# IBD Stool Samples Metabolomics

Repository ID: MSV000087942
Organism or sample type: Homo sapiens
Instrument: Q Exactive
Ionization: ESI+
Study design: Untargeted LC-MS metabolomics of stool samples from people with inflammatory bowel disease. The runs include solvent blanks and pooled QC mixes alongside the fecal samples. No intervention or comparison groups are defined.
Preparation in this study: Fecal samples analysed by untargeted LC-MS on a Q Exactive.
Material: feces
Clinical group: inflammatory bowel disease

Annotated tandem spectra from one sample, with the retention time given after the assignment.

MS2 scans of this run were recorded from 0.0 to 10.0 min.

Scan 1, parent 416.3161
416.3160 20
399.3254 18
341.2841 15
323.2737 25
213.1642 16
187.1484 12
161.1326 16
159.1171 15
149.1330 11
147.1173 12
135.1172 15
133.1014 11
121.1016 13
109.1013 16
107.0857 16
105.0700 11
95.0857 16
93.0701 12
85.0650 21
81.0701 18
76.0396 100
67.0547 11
The ion is C26H42NO3+. Class: Steroids and steroid derivatives. Eluted at 258 s.
Annotated peaks: m/z 67.0547 C5H7+; m/z 76.0396 C2H6NO2+; m/z 81.0701 C6H9+; m/z 85.0650 C5H9O+; m/z 93.0701 C7H9+; m/z 95.0857 C7H11+; m/z 105.0700 C8H9+; m/z 107.0857 C8H11+; m/z 109.1013 C8H13+; m/z 121.1016 C9H13+; m/z 133.1014 C10H13+; m/z 135.1172 C10H15+; m/z 147.1173 C11H15+; m/z 149.1330 C11H17+; m/z 159.1171 C12H15+; m/z 161.1326 C12H17+; m/z 187.1484 C14H19+; m/z 213.1642 C16H21+; m/z 323.2737 C24H35+ (loss of C2H7NO3); m/z 341.2841 C24H37O+ (loss of C2H5NO2); m/z 416.3160 C26H42NO3+ precursor

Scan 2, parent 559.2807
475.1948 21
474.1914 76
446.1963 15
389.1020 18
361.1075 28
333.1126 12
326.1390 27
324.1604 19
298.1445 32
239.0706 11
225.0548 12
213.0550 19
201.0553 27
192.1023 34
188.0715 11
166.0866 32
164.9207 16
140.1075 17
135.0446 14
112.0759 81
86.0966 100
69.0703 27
Likely formula C33H38N2O6 ([M+H]+, ion C33H39N2O6+). Class: Benzodioxoles. Eluted at 285 s.
Annotated peaks: m/z 69.0703 C5H9+; m/z 86.0966 C5H12N+; m/z 112.0759 C6H10NO+; m/z 135.0446 C8H7O2+; m/z 140.1075 C8H14NO+; m/z 166.0866 C9H12NO2+; m/z 188.0715 C11H10NO2+; m/z 192.1023 C11H14NO2+; m/z 201.0553 C12H9O3+; m/z 213.0550 C13H9O3+; m/z 225.0548 C14H9O3+; m/z 239.0706 C15H11O3+; m/z 298.1445 C18H20NO3+; m/z 324.1604 C20H22NO3+; m/z 326.1390 C19H20NO4+; m/z 333.1126 C21H17O4+; m/z 361.1075 C22H17O5+; m/z 389.1020 C23H17O6+; m/z 446.1963 C27H28NO5+; m/z 474.1914 C28H28NO6+ (loss of C5H11N)

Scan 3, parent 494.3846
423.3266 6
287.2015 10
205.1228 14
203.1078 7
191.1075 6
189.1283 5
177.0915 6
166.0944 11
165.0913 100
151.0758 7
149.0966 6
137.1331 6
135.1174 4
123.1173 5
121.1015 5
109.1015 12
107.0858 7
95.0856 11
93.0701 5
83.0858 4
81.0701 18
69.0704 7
Likely formula C29H48O5 ([M+NH4]+, ion C29H52NO5+). Class: Prenol lipids. Eluted at 285 s.
Ranked candidates for C29H48O5 [M+NH4]+: Cc1c(C)c2c(c(C)c1O)CCC(C)(CCCC(C)CCCC(C)(O)CCCC(C)C(=O)O)O2 (in silico): 0.16; none of these: 0.84
Annotated peaks: m/z 69.0704 C5H9+; m/z 81.0701 C6H9+; m/z 83.0858 C6H11+; m/z 93.0701 C7H9+; m/z 95.0856 C7H11+; m/z 107.0858 C8H11+; m/z 109.1015 C8H13+; m/z 121.1015 C9H13+; m/z 123.1173 C9H15+; m/z 135.1174 C10H15+; m/z 137.1331 C10H17+; m/z 149.0966 C10H13O+; m/z 151.0758 C9H11O2+; m/z 165.0913 C10H13O2+; m/z 177.0915 C11H13O2+; m/z 189.1283 C13H17O+; m/z 191.1075 C12H15O2+; m/z 203.1078 C13H15O2+; m/z 205.1228 C13H17O2+; m/z 423.3266 C29H43O2+ (loss of H9NO3)

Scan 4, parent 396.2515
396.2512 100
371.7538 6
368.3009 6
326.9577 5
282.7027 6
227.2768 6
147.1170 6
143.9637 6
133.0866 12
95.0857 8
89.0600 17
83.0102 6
Likely formula C23H35NO3 ([M+Na]+, ion C23H35NNaO3+). Class: Phenols. Another ion of the same compound would help confirm this. Eluted at 320 s.
Annotated peaks: m/z 83.0102 C2H4NaO2+; m/z 95.0857 C7H11+; m/z 147.1170 C11H15+; m/z 396.2512 C23H35NNaO3+ precursor

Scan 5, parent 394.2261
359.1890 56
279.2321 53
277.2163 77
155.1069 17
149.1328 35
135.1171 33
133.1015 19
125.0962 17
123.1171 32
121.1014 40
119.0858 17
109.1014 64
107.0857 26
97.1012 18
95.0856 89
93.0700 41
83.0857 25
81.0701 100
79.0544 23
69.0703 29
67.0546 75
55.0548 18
Likely formula C18H32O6S ([M+NH4]+, ion C18H36NO6S+). Class: Fatty Acyls. Eluted at 240 s.
Annotated peaks: m/z 55.0548 C4H7+; m/z 67.0546 C5H7+; m/z 69.0703 C5H9+; m/z 79.0544 C6H7+; m/z 81.0701 C6H9+; m/z 83.0857 C6H11+; m/z 93.0700 C7H9+; m/z 95.0856 C7H11+; m/z 97.1012 C7H13+; m/z 107.0857 C8H11+; m/z 109.1014 C8H13+; m/z 119.0858 C9H11+; m/z 121.1014 C9H13+; m/z 123.1171 C9H15+; m/z 125.0962 C8H13O+; m/z 133.1015 C10H13+; m/z 135.1171 C10H15+; m/z 149.1328 C11H17+; m/z 155.1069 C9H15O2+; m/z 359.1890 C18H31O5S+ (loss of H2O + NH3)

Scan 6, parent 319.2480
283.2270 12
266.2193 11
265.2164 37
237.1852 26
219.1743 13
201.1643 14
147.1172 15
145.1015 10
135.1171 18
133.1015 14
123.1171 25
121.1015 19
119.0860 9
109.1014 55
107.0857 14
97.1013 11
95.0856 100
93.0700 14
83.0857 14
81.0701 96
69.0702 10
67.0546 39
Likely formula C17H34O5 ([M+H]+, ion C17H35O5+). Class: Fatty Acyls. Eluted at 244 s.
Annotated peaks: m/z 67.0546 C5H7+; m/z 69.0702 C5H9+; m/z 81.0701 C6H9+; m/z 83.0857 C6H11+; m/z 93.0700 C7H9+; m/z 95.0856 C7H11+; m/z 97.1013 C7H13+; m/z 107.0857 C8H11+; m/z 109.1014 C8H13+; m/z 119.0860 C9H11+; m/z 121.1015 C9H13+; m/z 123.1171 C9H15+; m/z 133.1015 C10H13+; m/z 135.1171 C10H15+; m/z 145.1015 C11H13+; m/z 147.1172 C11H15+; m/z 201.1643 C15H21+; m/z 219.1743 C15H23O+; m/z 237.1852 C15H25O2+ (loss of C2H10O3); m/z 265.2164 C17H29O2+ (loss of 3 H2O); m/z 283.2270 C17H31O3+ (loss of 2 H2O)

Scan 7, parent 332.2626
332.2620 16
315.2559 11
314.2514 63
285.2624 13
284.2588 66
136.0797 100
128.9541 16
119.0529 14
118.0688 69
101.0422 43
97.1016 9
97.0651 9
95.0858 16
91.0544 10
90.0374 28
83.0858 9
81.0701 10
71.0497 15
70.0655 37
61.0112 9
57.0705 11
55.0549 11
Likely formula C18H37NO2S ([M+H]+, ion C18H38NO2S+). Eluted at 338 s.
Annotated peaks: m/z 55.0549 C4H7+; m/z 57.0705 C4H9+; m/z 61.0112 C2H5S+; m/z 70.0655 C4H8N+; m/z 71.0497 C4H7O+; m/z 81.0701 C6H9+; m/z 83.0858 C6H11+; m/z 90.0374 C3H8NS+; m/z 91.0544 C7H7+; m/z 95.0858 C7H11+; m/z 97.0651 C6H9O+; m/z 97.1016 C7H13+; m/z 101.0422 C5H9S+; m/z 118.0688 C5H12NS+; m/z 119.0529 C5H11OS+; m/z 136.0797 C5H14NOS+; m/z 284.2588 C17H34NO2+ (loss of CH4S); m/z 314.2514 C18H36NOS+ (loss of H2O); m/z 332.2620 C18H38NO2S+ precursor

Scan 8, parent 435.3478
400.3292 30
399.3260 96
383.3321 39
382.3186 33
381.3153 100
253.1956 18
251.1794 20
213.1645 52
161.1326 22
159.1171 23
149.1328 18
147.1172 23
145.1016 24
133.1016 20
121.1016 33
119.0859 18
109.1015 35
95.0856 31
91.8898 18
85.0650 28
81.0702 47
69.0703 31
The ion is C27H47O4+. Class: Steroids and steroid derivatives. Eluted at 291 s.
Annotated peaks: m/z 69.0703 C5H9+; m/z 81.0702 C6H9+; m/z 85.0650 C5H9O+; m/z 95.0856 C7H11+; m/z 109.1015 C8H13+; m/z 119.0859 C9H11+; m/z 121.1016 C9H13+; m/z 133.1016 C10H13+; m/z 145.1016 C11H13+; m/z 147.1172 C11H15+; m/z 149.1328 C11H17+; m/z 159.1171 C12H15+; m/z 161.1326 C12H17+; m/z 213.1645 C16H21+; m/z 381.3153 C27H41O+ (loss of 3 H2O); m/z 399.3260 C27H43O2+ (loss of 2 H2O)

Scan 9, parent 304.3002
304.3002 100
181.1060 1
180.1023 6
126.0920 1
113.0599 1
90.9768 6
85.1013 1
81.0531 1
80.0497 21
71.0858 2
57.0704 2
[M]+ of C21H38N: Cetylpyridinium, CCCCCCCCCCCCCCCC[n+]1ccccc1, or an isomer much like it. Class: Pyridines and derivatives. Eluted at 341 s.
Ranked candidates for C21H38N [M]+: Cetylpyridinium, CCCCCCCCCCCCCCCC[n+]1ccccc1: 0.91; none of these: 0.09
Annotated peaks: m/z 57.0704 C4H9+; m/z 71.0858 C5H11+; m/z 80.0497 C5H6N+; m/z 85.1013 C6H13+; m/z 304.3002 C21H38N+ precursor

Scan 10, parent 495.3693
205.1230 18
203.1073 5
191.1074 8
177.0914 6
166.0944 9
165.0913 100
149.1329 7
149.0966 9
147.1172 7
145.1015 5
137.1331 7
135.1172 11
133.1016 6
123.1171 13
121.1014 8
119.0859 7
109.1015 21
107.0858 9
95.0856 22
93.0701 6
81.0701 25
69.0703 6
Likely formula C29H50O6 ([M+H]+, ion C29H51O6+). Class: Prenol lipids. Eluted at 289 s.
Annotated peaks: m/z 69.0703 C5H9+; m/z 81.0701 C6H9+; m/z 93.0701 C7H9+; m/z 95.0856 C7H11+; m/z 107.0858 C8H11+; m/z 109.1015 C8H13+; m/z 119.0859 C9H11+; m/z 121.1014 C9H13+; m/z 123.1171 C9H15+; m/z 133.1016 C10H13+; m/z 135.1172 C10H15+; m/z 137.1331 C10H17+; m/z 145.1015 C11H13+; m/z 147.1172 C11H15+; m/z 149.0966 C10H13O+; m/z 149.1329 C11H17+; m/z 165.0913 C10H13O2+; m/z 177.0914 C11H13O2+; m/z 191.1074 C12H15O2+; m/z 203.1073 C13H15O2+; m/z 205.1230 C13H17O2+

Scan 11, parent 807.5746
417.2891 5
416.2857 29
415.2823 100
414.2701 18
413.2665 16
The ion is C48H80NaO8+. Class: Steroids and steroid derivatives. Eluted at 278 s.
Annotated peaks: m/z 413.2665 C24H38NaO4+; m/z 415.2823 C24H40NaO4+

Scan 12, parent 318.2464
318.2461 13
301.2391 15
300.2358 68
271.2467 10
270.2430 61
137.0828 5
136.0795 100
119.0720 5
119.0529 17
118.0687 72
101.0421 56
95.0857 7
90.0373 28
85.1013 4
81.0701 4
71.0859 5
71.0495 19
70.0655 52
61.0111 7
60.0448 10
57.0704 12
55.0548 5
Likely formula C17H35NO2S ([M+H]+, ion C17H36NO2S+). Eluted at 324 s.
Ranked candidates for C17H35NO2S [M+H]+: N-(1-hydroxy-4-methylsulfanylbutan-2-yl)dodecanamide, CCCCCCCCCCCC(=O)NC(CO)CCSC: 0.23; none of these: 0.77
Annotated peaks: m/z 55.0548 C4H7+; m/z 57.0704 C4H9+; m/z 60.0448 C2H6NO+; m/z 61.0111 C2H5S+; m/z 70.0655 C4H8N+; m/z 71.0495 C4H7O+; m/z 71.0859 C5H11+; m/z 81.0701 C6H9+; m/z 85.1013 C6H13+; m/z 90.0373 C3H8NS+; m/z 95.0857 C7H11+; m/z 101.0421 C5H9S+; m/z 118.0687 C5H12NS+; m/z 119.0529 C5H11OS+; m/z 136.0795 C5H14NOS+; m/z 270.2430 C16H32NO2+ (loss of CH4S); m/z 300.2358 C17H34NOS+ (loss of H2O); m/z 318.2461 C17H36NO2S+ precursor

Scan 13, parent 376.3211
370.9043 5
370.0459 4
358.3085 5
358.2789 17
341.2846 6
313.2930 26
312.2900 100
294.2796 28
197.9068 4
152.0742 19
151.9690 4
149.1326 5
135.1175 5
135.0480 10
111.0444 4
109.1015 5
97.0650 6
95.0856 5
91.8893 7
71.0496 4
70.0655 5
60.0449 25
The ion is C24H42NO2+. Eluted at 312 s.
Ranked candidates for C24H41NO2 [M+H]+: CC(CCC(N)=O)C1CCC2C3CCC4CC(O)CCC4(C)C3CCC12C: 0.14; none of these: 0.86
Annotated peaks: m/z 60.0449 C2H6NO+; m/z 70.0655 C4H8N+; m/z 71.0496 C4H7O+; m/z 95.0856 C7H11+; m/z 97.0650 C6H9O+; m/z 109.1015 C8H13+; m/z 111.0444 C6H7O2+; m/z 135.1175 C10H15+; m/z 149.1326 C11H17+; m/z 294.2796 C19H36NO+ (loss of C5H6O); m/z 312.2900 C19H38NO2+ (loss of C5H4); m/z 341.2846 C24H37O+ (loss of H2O + NH3)
